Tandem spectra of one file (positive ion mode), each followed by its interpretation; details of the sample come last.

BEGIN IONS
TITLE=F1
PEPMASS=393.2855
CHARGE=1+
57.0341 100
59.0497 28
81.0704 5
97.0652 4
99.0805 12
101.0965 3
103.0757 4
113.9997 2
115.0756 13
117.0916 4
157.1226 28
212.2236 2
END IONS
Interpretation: Best ion formula, uncertain: C20H41O7+. Likely class: Organooxygen compounds. Eluted at 520 s.
Peak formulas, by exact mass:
  57.0341 C3H5O+
  59.0497 C3H7O+
  81.0704 C6H9+
  99.0805 C6H11O+
  103.0757 C5H11O2+
  115.0756 C6H11O2+
  157.1226 C9H17O2+

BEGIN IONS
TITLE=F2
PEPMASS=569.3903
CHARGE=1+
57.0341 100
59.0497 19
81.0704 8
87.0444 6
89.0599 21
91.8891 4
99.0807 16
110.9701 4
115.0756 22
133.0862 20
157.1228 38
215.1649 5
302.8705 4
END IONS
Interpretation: The ion is C28H57O11+. Another ion of the same compound would help confirm this. Eluted at 537 s.
Peak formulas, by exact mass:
  57.0341 C3H5O+
  59.0497 C3H7O+
  81.0704 C6H9+
  87.0444 C4H7O2+
  89.0599 C4H9O2+
  99.0807 C6H11O+
  115.0756 C6H11O2+
  133.0862 C6H13O3+
  157.1228 C9H17O2+
  215.1649 C12H23O3+

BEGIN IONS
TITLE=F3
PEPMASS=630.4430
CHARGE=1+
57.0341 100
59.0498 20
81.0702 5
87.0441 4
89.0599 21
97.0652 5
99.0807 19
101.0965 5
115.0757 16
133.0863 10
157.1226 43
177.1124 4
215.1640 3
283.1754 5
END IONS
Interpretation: Ion C30H64NO12+, likely [M+NH4]+ of C30H60O12; structure open. Likely class: Organooxygen compounds. Eluted at 540 s.
Chance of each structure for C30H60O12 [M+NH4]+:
  C=CCOCC(C)OCC(C)OCC(C)OCC(C)OCC(C)OCCOCCOCCOCCOCCOCCO (in silico), p=0.17
  none of these, p=0.83
Peak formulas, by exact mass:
  57.0341 C3H5O+
  59.0498 C3H7O+
  81.0702 C6H9+
  89.0599 C4H9O2+
  97.0652 C6H9O+
  99.0807 C6H11O+
  101.0965 C6H13O+
  115.0757 C6H11O2+
  133.0863 C6H13O3+
  157.1226 C9H17O2+
  283.1754 C12H27O7+

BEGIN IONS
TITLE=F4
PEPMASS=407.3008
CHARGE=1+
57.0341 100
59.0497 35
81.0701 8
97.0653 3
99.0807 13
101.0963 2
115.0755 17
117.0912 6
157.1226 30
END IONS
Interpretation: The ion is C21H43O7+. Likely class: Organooxygen compounds. Eluted at 564 s.
Peak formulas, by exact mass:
  57.0341 C3H5O+
  59.0497 C3H7O+
  81.0701 C6H9+
  99.0807 C6H11O+
  115.0755 C6H11O2+
  117.0912 C6H13O2+
  157.1226 C9H17O2+

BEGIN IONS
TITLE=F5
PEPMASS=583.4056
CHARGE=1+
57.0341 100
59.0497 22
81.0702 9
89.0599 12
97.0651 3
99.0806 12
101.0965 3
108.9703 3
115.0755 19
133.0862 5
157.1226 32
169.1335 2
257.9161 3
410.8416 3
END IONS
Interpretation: The ion is C29H59O11+. Another ion of the same compound would help confirm this. Eluted at 571 s.
Peak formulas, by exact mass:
  57.0341 C3H5O+
  59.0497 C3H7O+
  81.0702 C6H9+
  89.0599 C4H9O2+
  99.0806 C6H11O+
  115.0755 C6H11O2+
  133.0862 C6H13O3+
  157.1226 C9H17O2+

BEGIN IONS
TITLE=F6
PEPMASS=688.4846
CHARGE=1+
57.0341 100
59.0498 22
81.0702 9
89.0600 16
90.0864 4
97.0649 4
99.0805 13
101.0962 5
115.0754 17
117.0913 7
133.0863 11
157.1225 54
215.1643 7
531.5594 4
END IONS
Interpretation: Ion C33H70NO13+, likely [M+NH4]+ of C33H66O13; structure open. Likely class: Organooxygen compounds. Eluted at 575 s.
Peak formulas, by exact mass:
  57.0341 C3H5O+
  59.0498 C3H7O+
  81.0702 C6H9+
  89.0600 C4H9O2+
  97.0649 C6H9O+
  99.0805 C6H11O+
  101.0962 C6H13O+
  115.0754 C6H11O2+
  117.0913 C6H13O2+
  133.0863 C6H13O3+
  157.1225 C9H17O2+
  215.1643 C12H23O3+

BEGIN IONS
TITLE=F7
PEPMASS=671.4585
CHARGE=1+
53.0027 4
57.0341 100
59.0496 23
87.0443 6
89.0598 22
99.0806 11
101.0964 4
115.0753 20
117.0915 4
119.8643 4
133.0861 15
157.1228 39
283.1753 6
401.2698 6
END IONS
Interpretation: The ion is C33H67O13+. Another ion of the same compound would help confirm this. Eluted at 576 s.
Peak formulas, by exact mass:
  57.0341 C3H5O+
  59.0496 C3H7O+
  87.0443 C4H7O2+
  89.0598 C4H9O2+
  99.0806 C6H11O+
  101.0964 C6H13O+
  115.0753 C6H11O2+
  133.0861 C6H13O3+
  157.1228 C9H17O2+
  283.1753 C12H27O7+

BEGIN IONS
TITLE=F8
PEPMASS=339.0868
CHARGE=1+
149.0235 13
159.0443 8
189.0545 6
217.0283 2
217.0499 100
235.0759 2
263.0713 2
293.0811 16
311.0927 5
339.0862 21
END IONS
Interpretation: The ion is C19H15O6+. Eluted at 596 s.
Chance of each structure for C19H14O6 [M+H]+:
  O=C1OCC(c2ccc3c(c2)OCO3)C1=Cc1ccc2c(c1)OCO2, p=0.12
  O=C(C1=CC(c2ccc3c(c2)OCO3)OC1)c1ccc2c(c1)OCO2, p=0.06
  O=C1OCC(Cc2ccc3c(c2)OCO3)=C1c1ccc2c(c1)OCO2 (in silico), p=0.03
  none of these, p=0.79
Peak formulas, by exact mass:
  149.0235 C8H5O3+
  159.0443 C10H7O2+
  189.0545 C11H9O3+
  217.0499 C12H9O4+
  293.0811 C18H13O4+ (CH2O2 lost)
  311.0927 C18H15O5+ (CO lost)
  339.0862 C19H15O6+ (precursor)

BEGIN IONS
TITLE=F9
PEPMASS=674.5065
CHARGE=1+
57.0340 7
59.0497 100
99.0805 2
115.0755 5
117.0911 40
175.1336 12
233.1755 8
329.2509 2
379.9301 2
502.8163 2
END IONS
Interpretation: PPG (11), CC(O)COC(C)COC(C)COC(C)COC(C)COC(C)COC(C)COC(C)COC(C)COC(C)COC(C)CO; C33H68O12, [M+NH4]+. No standard was run. Likely class: Organooxygen compounds. Eluted at 597 s.
Chance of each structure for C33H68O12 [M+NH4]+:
  PPG (11), CC(O)COC(C)COC(C)COC(C)COC(C)COC(C)COC(C)COC(C)COC(C)COC(C)COC(C)CO, p=0.94
  none of these, p=0.06
Peak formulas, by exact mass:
  57.0340 C3H5O+
  59.0497 C3H7O+
  115.0755 C6H11O2+
  117.0911 C6H13O2+
  175.1336 C9H19O3+
  233.1755 C12H25O4+

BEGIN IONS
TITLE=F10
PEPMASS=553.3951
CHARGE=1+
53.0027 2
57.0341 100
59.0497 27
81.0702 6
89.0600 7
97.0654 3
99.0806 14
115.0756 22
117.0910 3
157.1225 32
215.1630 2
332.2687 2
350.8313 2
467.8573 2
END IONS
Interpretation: The ion is C28H57O10+. Another ion of the same compound would help confirm this. Eluted at 602 s.
Peak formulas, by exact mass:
  57.0341 C3H5O+
  59.0497 C3H7O+
  81.0702 C6H9+
  89.0600 C4H9O2+
  99.0806 C6H11O+
  115.0756 C6H11O2+
  157.1225 C9H17O2+

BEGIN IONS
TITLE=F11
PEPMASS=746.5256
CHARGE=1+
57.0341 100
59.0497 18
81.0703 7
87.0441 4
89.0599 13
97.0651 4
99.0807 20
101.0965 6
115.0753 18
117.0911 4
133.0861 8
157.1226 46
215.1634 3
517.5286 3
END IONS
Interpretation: Ion C36H76NO14+, likely [M+NH4]+ of C36H72O14; structure open. Eluted at 608 s.
Chance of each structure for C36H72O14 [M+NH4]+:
  C=CCOCC(C)OCC(C)OCC(C)OCC(C)OCC(C)OCC(C)OCC(C)OCCOCCOCCOCCOCCOCCO (in silico), p=0.13
  C=CCOC(C)COC(C)COC(C)COC(C)COC(C)COC(C)COC(C)COC(C)COC(C)COCC(O)COCC(O)CO (in silico), p=0.03
  none of these, p=0.84
Peak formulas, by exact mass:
  57.0341 C3H5O+
  59.0497 C3H7O+
  81.0703 C6H9+
  89.0599 C4H9O2+
  99.0807 C6H11O+
  101.0965 C6H13O+
  115.0753 C6H11O2+
  117.0911 C6H13O2+
  133.0861 C6H13O3+
  157.1226 C9H17O2+

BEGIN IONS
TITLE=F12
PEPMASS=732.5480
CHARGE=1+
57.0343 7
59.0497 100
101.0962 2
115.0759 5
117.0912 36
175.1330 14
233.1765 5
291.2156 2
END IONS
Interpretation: PPG (12), CC(O)COC(C)COC(C)COC(C)COC(C)COC(C)COC(C)COC(C)COC(C)COC(C)COC(C)COC(C)CO; C36H74O13, [M+NH4]+. No standard was run. Likely class: Organooxygen compounds. Eluted at 625 s.
Chance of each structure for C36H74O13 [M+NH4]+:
  PPG (12), CC(O)COC(C)COC(C)COC(C)COC(C)COC(C)COC(C)COC(C)COC(C)COC(C)COC(C)COC(C)CO, p=0.95
  none of these, p=0.05
Peak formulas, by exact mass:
  57.0343 C3H5O+
  59.0497 C3H7O+
  115.0759 C6H11O2+
  117.0912 C6H13O2+
  175.1330 C9H19O3+

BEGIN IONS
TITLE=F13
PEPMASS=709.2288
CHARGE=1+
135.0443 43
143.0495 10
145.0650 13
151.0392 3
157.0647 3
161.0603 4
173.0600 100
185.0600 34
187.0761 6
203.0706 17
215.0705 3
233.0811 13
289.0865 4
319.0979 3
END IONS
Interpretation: The ion is C40H37O12+. Eluted at 628 s.
Chance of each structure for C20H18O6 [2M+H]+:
  Sesamin, c1cc2c(cc1C1OCC3C(c4ccc5c(c4)OCO5)OCC13)OCO2, p=0.30
  none of these, p=0.70
Peak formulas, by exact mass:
  135.0443 C8H7O2+
  143.0495 C10H7O+
  145.0650 C10H9O+
  161.0603 C10H9O2+
  173.0600 C11H9O2+
  185.0600 C12H9O2+
  187.0761 C12H11O2+
  203.0706 C12H11O3+
  233.0811 C13H13O4+
  289.0865 C19H13O3+

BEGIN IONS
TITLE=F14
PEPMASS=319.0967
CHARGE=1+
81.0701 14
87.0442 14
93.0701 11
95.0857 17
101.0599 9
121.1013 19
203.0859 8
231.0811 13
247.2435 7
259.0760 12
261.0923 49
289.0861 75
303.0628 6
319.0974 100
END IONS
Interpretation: The ion is C20H15O4+. Eluted at 629 s.
Chance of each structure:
  5-[3-(1,3-benzodioxol-5-yl)phenyl]-1,3-benzodioxole, c1cc(-c2ccc3c(c2)OCO3)cc(-c2ccc3c(c2)OCO3)c1 as [M+H]+, p=0.05
  c1cc(-c2ccc3c(c2)OCO3)ccc1-c1ccc2c(c1)OCO2 as [M+H]+ (in silico), p=0.04
  Cc1cc2ccc3c(c2c(-c2ccc4c(c2)OCO4)c1CO)OCO3 as [M+H-H2O]+, p=0.04
  none of these, p=0.87
Peak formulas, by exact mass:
  87.0442 C4H7O2+
  203.0859 C16H11+
  231.0811 C17H11O+ (C3H4O3 lost)
  259.0760 C18H11O2+ (C2H4O2 lost)
  261.0923 C18H13O2+ (C2H2O2 lost)
  289.0861 C19H13O3+ (CH2O lost)
  319.0974 C20H15O4+ (precursor)

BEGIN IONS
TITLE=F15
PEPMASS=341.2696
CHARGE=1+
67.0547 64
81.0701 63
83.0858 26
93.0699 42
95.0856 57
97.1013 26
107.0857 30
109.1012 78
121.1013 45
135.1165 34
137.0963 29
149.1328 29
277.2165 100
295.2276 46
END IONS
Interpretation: Level 3: related to FA 18:2;O, with +C2H4O (+44.0262 Da). So [M+H]+ of C20H36O4. The scaffold is a hypothesis. Eluted at 643 s.
Peak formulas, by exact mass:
  67.0547 C5H7+
  81.0701 C6H9+
  83.0858 C6H11+
  93.0699 C7H9+
  95.0856 C7H11+
  97.1013 C7H13+
  107.0857 C8H11+
  109.1012 C8H13+
  121.1013 C9H13+
  135.1165 C10H15+
  137.0963 C9H13O+
  149.1328 C11H17+

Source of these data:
Mass spectrometer: Q Exactive
Study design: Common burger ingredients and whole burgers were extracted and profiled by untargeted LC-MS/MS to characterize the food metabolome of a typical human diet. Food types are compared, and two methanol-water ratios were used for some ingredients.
Extract: methanol-water 1:1
Method: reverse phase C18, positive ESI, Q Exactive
Material: Buns
Data set: Burger ingredients common human diet
MassIVE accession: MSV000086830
